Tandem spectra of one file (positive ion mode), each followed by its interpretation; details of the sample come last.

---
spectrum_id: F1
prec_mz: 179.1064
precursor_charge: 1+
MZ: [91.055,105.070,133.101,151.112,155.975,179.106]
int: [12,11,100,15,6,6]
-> Ion formula C11H15O2+; adduct and structure open. (p = 1.00). Elutes at 450 s.
Peaks: 179.106: precursor; 151.112: C10H15O+ (CO lost); 133.101: C10H13+ (CH2O2 lost); 105.070: C8H9+ (C3H6O2 lost); 91.055: C7H7+ (C4H8O2 lost)

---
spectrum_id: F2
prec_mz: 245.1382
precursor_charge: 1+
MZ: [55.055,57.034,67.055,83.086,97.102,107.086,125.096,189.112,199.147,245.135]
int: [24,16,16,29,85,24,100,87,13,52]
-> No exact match. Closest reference: Diethyl 2-methyl-3-oxosuccinate, CCOC(=O)C(=O)C(C)C(=O)OCC ([M+H]+ 203.0914), shifted by +42.0470 (+C3H6). Formula C12H20O5, [M+H]+. Treat the relationship as a lead only. Elutes at 420 s.
Peaks: 189.112: C9H17O4+ (C3H4O lost); 125.096: C8H13O+; 107.086: C8H11+; 97.102: C7H13+; 83.086: C6H11+; 67.055: C5H7+; 57.034: C3H5O+; 55.055: C4H7+

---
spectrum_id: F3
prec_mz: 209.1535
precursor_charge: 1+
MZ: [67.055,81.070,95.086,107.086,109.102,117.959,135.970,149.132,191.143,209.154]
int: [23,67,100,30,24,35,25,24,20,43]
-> Ion formula C13H21O2+; adduct and structure open. (p = 1.00). Elutes at 443 s.
Peaks: 209.154: precursor; 191.143: C13H19O+ (H2O lost); 149.132: C11H17+ (C2H4O2 lost); 109.102: C8H13+; 107.086: C8H11+; 95.086: C7H11+; 81.070: C6H9+; 67.055: C5H7+

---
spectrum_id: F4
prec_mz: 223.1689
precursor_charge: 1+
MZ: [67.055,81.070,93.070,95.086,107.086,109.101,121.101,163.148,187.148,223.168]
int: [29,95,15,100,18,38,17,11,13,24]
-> Ion formula C14H23O2+; adduct and structure open. (p = 1.00). Elutes at 379 s.
Peaks: 223.168: precursor; 187.148: C14H19+ (2 H2O lost); 163.148: C12H19+ (C2H4O2 lost); 121.101: C9H13+; 109.101: C8H13+; 107.086: C8H11+; 95.086: C7H11+; 93.070: C7H9+; 81.070: C6H9+; 67.055: C5H7+

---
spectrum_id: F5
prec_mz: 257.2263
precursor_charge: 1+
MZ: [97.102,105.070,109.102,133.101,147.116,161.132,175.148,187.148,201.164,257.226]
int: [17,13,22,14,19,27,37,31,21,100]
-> Ion formula C19H29+; adduct and structure open. (p = 1.00). Elutes at 438 s.
Peaks: 257.226: precursor; 201.164: C15H21+ (C4H8 lost); 187.148: C14H19+ (C5H10 lost); 175.148: C13H19+ (C6H10 lost); 161.132: C12H17+ (C7H12 lost); 147.116: C11H15+; 133.101: C10H13+; 109.102: C8H13+; 105.070: C8H9+; 97.102: C7H13+

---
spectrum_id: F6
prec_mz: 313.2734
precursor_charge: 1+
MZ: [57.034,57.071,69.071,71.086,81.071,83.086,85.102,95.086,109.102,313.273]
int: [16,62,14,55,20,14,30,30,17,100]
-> [M+H-H2O]+ of MG 16:0, C19H38O4. (p = 0.91). Elutes at 463 s.
Peaks: 313.273: precursor; 109.102: C8H13+; 95.086: C7H11+; 85.102: C6H13+; 83.086: C6H11+; 81.071: C6H9+; 71.086: C5H11+; 69.071: C5H9+; 57.071: C4H9+; 57.034: C3H5O+

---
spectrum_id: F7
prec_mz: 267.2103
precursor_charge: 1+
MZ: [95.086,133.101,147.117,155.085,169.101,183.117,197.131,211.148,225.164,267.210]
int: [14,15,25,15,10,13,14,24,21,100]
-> Ion formula C20H27+; adduct and structure open. (p = 1.00). Elutes at 448 s.
Peaks: 267.210: precursor; 225.164: C17H21+ (C3H6 lost); 211.148: C16H19+ (C4H8 lost); 183.117: C14H15+ (C6H12 lost); 169.101: C13H13+ (C7H14 lost); 155.085: C12H11+; 147.117: C11H15+; 133.101: C10H13+; 95.086: C7H11+

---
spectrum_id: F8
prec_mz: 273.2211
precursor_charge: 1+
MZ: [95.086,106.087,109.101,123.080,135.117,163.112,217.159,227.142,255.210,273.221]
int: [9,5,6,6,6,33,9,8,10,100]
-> Ion formula C19H29O+; adduct and structure open. (p = 1.00). Elutes at 448 s.
Peaks: 273.221: precursor; 217.159: C15H21O+ (C4H8 lost); 163.112: C11H15O+; 135.117: C10H15+; 123.080: C8H11O+; 109.101: C8H13+; 95.086: C7H11+

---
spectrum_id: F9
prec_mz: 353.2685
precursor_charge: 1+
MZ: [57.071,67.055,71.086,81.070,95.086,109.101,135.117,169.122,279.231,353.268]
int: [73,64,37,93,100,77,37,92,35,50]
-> Ion formula C21H37O4+; adduct and structure open. (p = 1.00). Elutes at 382 s.
Peaks: 353.268: precursor; 169.122: C10H17O2+; 135.117: C10H15+; 109.101: C8H13+; 95.086: C7H11+; 81.070: C6H9+; 71.086: C5H11+; 67.055: C5H7+; 57.071: C4H9+

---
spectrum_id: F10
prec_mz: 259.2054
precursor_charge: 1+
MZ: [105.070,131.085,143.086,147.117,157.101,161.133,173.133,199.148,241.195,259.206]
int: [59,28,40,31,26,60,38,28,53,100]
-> Ion formula C18H27O+; adduct and structure open. (p = 1.00). Elutes at 392 s.
Peaks: 259.206: precursor; 241.195: C18H25+ (H2O lost); 199.148: C15H19+ (C3H8O lost); 173.133: C13H17+ (C5H10O lost); 161.133: C12H17+ (C6H10O lost); 157.101: C12H13+; 147.117: C11H15+; 143.086: C11H11+; 131.085: C10H11+; 105.070: C8H9+

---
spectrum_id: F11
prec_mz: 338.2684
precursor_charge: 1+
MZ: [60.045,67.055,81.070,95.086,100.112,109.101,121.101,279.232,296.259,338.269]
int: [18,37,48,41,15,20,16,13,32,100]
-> Ion formula C20H36NO3+; adduct and structure open. (p = 1.00). Elutes at 409 s.
Peaks: 338.269: precursor; 296.259: C18H34NO2+ (C2H2O lost); 279.232: C18H31O2+ (C2H5NO lost); 121.101: C9H13+; 109.101: C8H13+; 100.112: C6H14N+; 95.086: C7H11+; 81.070: C6H9+; 67.055: C5H7+; 60.045: C2H6NO+

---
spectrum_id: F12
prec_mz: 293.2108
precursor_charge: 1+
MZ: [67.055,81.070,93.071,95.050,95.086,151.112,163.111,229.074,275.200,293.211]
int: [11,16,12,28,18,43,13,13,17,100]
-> Ion formula C18H29O3+; adduct and structure open. (p = 1.00). Elutes at 409 s.
Peaks: 293.211: precursor; 163.111: C11H15O+; 151.112: C10H15O+; 95.086: C7H11+; 95.050: C6H7O+; 93.071: C7H9+; 81.070: C6H9+; 67.055: C5H7+

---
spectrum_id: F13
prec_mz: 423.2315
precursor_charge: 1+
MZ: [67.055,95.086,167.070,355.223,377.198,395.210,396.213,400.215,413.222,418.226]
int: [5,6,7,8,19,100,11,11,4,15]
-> Unknown. Elutes at 446 s.

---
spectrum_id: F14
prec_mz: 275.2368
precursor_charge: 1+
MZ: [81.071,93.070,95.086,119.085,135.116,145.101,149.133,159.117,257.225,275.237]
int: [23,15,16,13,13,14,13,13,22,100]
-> Ion formula C19H31O+; adduct and structure open. (p = 1.00). Elutes at 446 s.
Peaks: 275.237: precursor; 159.117: C12H15+; 149.133: C11H17+; 145.101: C11H13+; 135.116: C10H15+; 119.085: C9H11+; 95.086: C7H11+; 93.070: C7H9+; 81.071: C6H9+

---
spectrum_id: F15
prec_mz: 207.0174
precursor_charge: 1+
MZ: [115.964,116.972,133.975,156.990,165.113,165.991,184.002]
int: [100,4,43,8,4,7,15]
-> Not annotated. Elutes at 499 s.

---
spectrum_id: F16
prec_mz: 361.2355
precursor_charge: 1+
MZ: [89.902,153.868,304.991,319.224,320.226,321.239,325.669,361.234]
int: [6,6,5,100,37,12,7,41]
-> Unknown. Elutes at 428 s.

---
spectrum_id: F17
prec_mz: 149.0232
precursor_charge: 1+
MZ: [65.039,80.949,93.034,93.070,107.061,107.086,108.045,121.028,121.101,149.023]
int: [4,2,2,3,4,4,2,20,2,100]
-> Ion formula C8H5O3+; adduct and structure open. (p = 1.00). Elutes at 539 s.
Peaks: 149.023: precursor; 121.028: C7H5O2+ (CO lost); 93.034: C6H5O+ (C2O2 lost); 65.039: C5H5+ (C3O3 lost)

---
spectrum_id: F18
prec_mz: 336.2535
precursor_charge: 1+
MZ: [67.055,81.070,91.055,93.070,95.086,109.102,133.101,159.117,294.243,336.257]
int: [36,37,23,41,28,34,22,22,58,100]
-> Ion formula C20H34NO3+; adduct and structure open. (p = 1.00). Elutes at 388 s.
Peaks: 336.257: precursor; 294.243: C18H32NO2+ (C2H2O lost); 159.117: C12H15+; 133.101: C10H13+; 109.102: C8H13+; 95.086: C7H11+; 93.070: C7H9+; 91.055: C7H7+; 81.070: C6H9+; 67.055: C5H7+

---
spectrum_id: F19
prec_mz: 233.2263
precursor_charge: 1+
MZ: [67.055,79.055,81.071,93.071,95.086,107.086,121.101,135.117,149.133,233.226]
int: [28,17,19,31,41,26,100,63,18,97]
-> Ion formula C17H29+; adduct and structure open. (p = 1.00). Elutes at 409 s.
Peaks: 233.226: precursor; 149.133: C11H17+ (C6H12 lost); 135.117: C10H15+ (C7H14 lost); 121.101: C9H13+; 107.086: C8H11+; 95.086: C7H11+; 93.071: C7H9+; 81.071: C6H9+; 79.055: C6H7+; 67.055: C5H7+

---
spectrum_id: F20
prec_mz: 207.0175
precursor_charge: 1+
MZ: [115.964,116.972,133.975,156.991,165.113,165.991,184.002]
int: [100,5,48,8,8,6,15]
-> Not annotated. Elutes at 529 s.

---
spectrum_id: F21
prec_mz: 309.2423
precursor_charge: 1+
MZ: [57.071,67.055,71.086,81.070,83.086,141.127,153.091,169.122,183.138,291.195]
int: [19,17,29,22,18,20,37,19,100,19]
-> Ion formula C19H33O3+; adduct and structure open. (p = 1.00). Elutes at 393 s.
Peaks: 183.138: C11H19O2+; 169.122: C10H17O2+; 153.091: C9H13O2+; 141.127: C9H17O+; 83.086: C6H11+; 81.070: C6H9+; 71.086: C5H11+; 67.055: C5H7+; 57.071: C4H9+

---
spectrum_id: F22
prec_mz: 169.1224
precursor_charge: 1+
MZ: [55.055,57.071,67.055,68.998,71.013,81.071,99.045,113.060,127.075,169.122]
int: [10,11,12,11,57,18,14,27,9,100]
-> Ion formula C10H17O2+; adduct and structure open. (p = 1.00). Elutes at 407 s.
Peaks: 169.122: precursor; 127.075: C7H11O2+ (C3H6 lost); 113.060: C6H9O2+ (C4H8 lost); 99.045: C5H7O2+ (C5H10 lost); 81.071: C6H9+ (C4H8O2 lost); 71.013: C3H3O2+ (C7H14 lost); 68.998: C3HO2+; 67.055: C5H7+; 57.071: C4H9+; 55.055: C4H7+

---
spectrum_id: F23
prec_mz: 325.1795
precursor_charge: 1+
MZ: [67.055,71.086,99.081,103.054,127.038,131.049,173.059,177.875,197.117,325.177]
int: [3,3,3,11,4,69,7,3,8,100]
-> No confident match or formula. Elutes at 431 s.

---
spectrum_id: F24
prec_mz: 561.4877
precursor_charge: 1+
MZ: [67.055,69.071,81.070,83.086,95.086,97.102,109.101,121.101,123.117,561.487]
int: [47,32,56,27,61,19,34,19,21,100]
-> Ion formula C36H65O4+; adduct and structure open. (p = 1.00). Elutes at 390 s.
Structure candidates for C36H66O5 [M+H-H2O]+, most likely first: CCCCCCC(O)CC=CCCCCCCCC(=O)OC(=O)CCCCCCCC=CCC(O)CCCCCC, p=4%; CCCCCC=CCC(CCCCCCCCC(=O)O)OC(CC=CCCCCC)CCCCCCCCC(=O)O, p=4%; CCCCCCC(CC=CCCCCCCCC(=O)O)OC(CC=CCCCCCCCC(=O)O)CCCCCC, p=4%; CCCCCCC(O)CC=CCCCCCCCC(=O)OC(CC=CCCCCCCCC(=O)O)CCCCCC, p=3%; none of these, p=85%
Peaks: 561.487: precursor; 123.117: C9H15+; 121.101: C9H13+; 109.101: C8H13+; 97.102: C7H13+; 95.086: C7H11+; 83.086: C6H11+; 81.070: C6H9+; 69.071: C5H9+; 67.055: C5H7+

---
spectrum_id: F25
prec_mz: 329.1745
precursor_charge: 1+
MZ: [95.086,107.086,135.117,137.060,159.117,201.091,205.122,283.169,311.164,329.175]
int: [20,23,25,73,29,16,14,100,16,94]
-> Ion formula C20H25O4+; adduct and structure open. (p = 1.00). Elutes at 404 s.
Peaks: 329.175: precursor; 283.169: C19H23O2+ (CH2O2 lost); 205.122: C13H17O2+; 201.091: C13H13O2+; 159.117: C12H15+; 137.060: C8H9O2+; 135.117: C10H15+; 107.086: C8H11+; 95.086: C7H11+

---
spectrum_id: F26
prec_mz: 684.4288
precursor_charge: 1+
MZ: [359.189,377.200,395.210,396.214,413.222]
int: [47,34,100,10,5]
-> Not annotated. Elutes at 447 s.

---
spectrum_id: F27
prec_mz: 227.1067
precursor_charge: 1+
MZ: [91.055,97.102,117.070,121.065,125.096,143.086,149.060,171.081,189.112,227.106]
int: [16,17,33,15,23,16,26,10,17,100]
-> Ion formula C15H15O2+; adduct and structure open. (p = 0.97). Elutes at 388 s.
Peaks: 227.106: precursor; 171.081: C12H11O+ (C3H4O lost); 149.060: C9H9O2+ (C6H6 lost); 143.086: C11H11+ (C4H4O2 lost); 121.065: C8H9O+; 117.070: C9H9+; 91.055: C7H7+

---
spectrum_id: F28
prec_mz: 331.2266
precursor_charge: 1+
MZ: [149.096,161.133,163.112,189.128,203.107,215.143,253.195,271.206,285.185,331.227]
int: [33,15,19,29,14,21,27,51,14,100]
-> Likely formula C21H30O3 ([M+H]+, ion C21H31O3+). (p = 0.93). Elutes at 407 s.
Structure candidates for C21H30O3 [M+H]+, most likely first: COC(=O)C1(C)CCCC2(C)C3CC4C(=O)CC3(C=C4C)CCC12, p=6%; C=CC1(C)CCC2=C(CCC3C(C)(C(=O)OC)CCCC23C)C1=O, p=4%; none of these, p=90%
Peaks: 331.227: precursor; 285.185: C19H25O2+ (C2H6O lost); 271.206: C19H27O+ (C2H4O2 lost); 253.195: C19H25+ (C2H6O3 lost); 215.143: C15H19O+; 203.107: C13H15O2+; 189.128: C13H17O+; 163.112: C11H15O+; 161.133: C12H17+; 149.096: C10H13O+

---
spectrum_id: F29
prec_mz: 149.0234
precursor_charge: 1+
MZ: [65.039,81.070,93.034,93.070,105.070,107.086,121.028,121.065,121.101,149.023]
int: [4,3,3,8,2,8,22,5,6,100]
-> Ion formula C8H5O3+; adduct and structure open. (p = 1.00). Elutes at 401 s.
Peaks: 149.023: precursor; 121.028: C7H5O2+ (CO lost); 93.034: C6H5O+ (C2O2 lost); 65.039: C5H5+ (C3O3 lost)

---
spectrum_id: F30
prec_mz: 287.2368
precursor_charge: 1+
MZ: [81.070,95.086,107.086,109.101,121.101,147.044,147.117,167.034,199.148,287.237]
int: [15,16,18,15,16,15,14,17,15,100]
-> Ion formula C20H31O+; adduct and structure open. (p = 1.00). Elutes at 438 s.
Peaks: 287.237: precursor; 199.148: C15H19+ (C5H12O lost); 147.117: C11H15+; 121.101: C9H13+; 109.101: C8H13+; 107.086: C8H11+; 95.086: C7H11+; 81.070: C6H9+

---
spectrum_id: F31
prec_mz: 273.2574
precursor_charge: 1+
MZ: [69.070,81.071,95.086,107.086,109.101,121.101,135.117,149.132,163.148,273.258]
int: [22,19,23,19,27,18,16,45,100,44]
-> Ion formula C20H33+; adduct and structure open. (p = 1.00). Elutes at 535 s.
Peaks: 273.258: precursor; 163.148: C12H19+; 149.132: C11H17+; 135.117: C10H15+; 121.101: C9H13+; 109.101: C8H13+; 107.086: C8H11+; 95.086: C7H11+; 81.071: C6H9+; 69.070: C5H9+

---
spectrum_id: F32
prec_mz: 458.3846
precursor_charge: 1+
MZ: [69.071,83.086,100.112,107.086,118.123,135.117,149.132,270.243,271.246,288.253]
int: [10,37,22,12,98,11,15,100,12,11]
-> Likely formula C26H51NO5 ([M+H]+, ion C26H52NO5+). Likely class: Fatty Acyls. (p = 0.96). Elutes at 444 s.
Peaks: 288.253: C16H34NO3+; 270.243: C16H32NO2+; 149.132: C11H17+; 135.117: C10H15+; 118.123: C6H16NO+; 107.086: C8H11+; 100.112: C6H14N+; 83.086: C6H11+; 69.071: C5H9+

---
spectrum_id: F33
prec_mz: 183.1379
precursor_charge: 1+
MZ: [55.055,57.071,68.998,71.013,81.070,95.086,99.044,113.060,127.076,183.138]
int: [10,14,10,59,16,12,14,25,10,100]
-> Ion formula C11H19O2+; adduct and structure open. (p = 1.00). Elutes at 410 s.
Peaks: 183.138: precursor; 127.076: C7H11O2+ (C4H8 lost); 113.060: C6H9O2+ (C5H10 lost); 99.044: C5H7O2+ (C6H12 lost); 95.086: C7H11+ (C4H8O2 lost); 81.070: C6H9+; 71.013: C3H3O2+; 68.998: C3HO2+; 57.071: C4H9+; 55.055: C4H7+

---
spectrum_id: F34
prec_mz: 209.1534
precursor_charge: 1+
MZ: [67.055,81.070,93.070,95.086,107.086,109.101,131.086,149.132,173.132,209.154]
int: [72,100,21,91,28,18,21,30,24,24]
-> Ion formula C13H21O2+; adduct and structure open. (p = 1.00). Elutes at 380 s.
Peaks: 209.154: precursor; 173.132: C13H17+ (2 H2O lost); 149.132: C11H17+ (C2H4O2 lost); 131.086: C10H11+ (C3H10O2 lost); 109.101: C8H13+; 107.086: C8H11+; 95.086: C7H11+; 93.070: C7H9+; 81.070: C6H9+; 67.055: C5H7+

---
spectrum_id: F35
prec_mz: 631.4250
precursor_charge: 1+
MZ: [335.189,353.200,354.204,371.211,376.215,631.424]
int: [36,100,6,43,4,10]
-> No confident match or formula. Elutes at 412 s.

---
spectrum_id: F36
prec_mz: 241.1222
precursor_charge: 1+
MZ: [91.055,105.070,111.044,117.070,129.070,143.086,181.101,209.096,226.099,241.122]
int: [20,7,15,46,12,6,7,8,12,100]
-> Ion formula C16H17O2+; adduct and structure open. (p = 1.00). Elutes at 391 s.
Peaks: 241.122: precursor; 226.099: C15H14O2+•; 209.096: C15H13O+ (CH4O lost); 181.101: C14H13+ (C2H4O2 lost); 143.086: C11H11+ (C5H6O2 lost); 129.070: C10H9+; 117.070: C9H9+; 111.044: C6H7O2+; 105.070: C8H9+; 91.055: C7H7+

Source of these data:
Acquired on: Q Exactive
Study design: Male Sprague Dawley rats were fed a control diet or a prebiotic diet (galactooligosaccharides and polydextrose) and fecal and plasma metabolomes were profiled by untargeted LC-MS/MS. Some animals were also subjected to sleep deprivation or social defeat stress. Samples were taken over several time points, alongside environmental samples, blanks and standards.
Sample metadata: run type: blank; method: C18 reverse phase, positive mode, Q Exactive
Title: ONR Primary - Stool and Plasma
